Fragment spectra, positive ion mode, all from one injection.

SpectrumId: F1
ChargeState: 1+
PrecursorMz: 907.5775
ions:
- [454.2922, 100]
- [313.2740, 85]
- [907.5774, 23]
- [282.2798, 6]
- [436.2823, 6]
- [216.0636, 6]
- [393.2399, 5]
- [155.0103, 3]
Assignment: Composition C42H89N2O14P2+; not identified further. Class: Glycerophospholipids. Estimated probability 1.00. It comes off at 11.6 min.

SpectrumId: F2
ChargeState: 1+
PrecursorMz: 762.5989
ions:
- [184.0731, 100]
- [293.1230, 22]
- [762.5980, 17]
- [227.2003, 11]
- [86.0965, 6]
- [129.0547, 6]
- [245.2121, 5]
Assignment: PC 34:0, C42H84NO8P, [M+H]+; phosphatidylcholine by its class-specific fragments. It comes off at 17.4 min.

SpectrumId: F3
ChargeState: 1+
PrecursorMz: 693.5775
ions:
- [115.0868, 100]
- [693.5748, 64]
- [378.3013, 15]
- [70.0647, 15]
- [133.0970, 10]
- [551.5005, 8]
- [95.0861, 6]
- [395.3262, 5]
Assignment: Ion C41H77N2O6+, likely [M+H]+ of C41H76N2O6; structure open. Estimated probability 0.92. It comes off at 18.2 min.

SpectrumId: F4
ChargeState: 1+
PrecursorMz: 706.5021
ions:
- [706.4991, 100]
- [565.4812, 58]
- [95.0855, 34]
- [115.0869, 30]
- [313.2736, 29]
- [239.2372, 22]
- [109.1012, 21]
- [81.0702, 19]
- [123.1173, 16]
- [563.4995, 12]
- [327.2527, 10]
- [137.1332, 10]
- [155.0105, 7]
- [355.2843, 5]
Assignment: Composition C37H73NO9P+; not identified further. Class: Glycerophospholipids. Estimated probability 0.94. It comes off at 18.9 min.

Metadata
Sample origin: Mus musculus
Instrument: impact II
Preparation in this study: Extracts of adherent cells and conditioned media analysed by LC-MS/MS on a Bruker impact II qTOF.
This injection: strain: LA-4; material: cells; time: 0 h post exposure
Project: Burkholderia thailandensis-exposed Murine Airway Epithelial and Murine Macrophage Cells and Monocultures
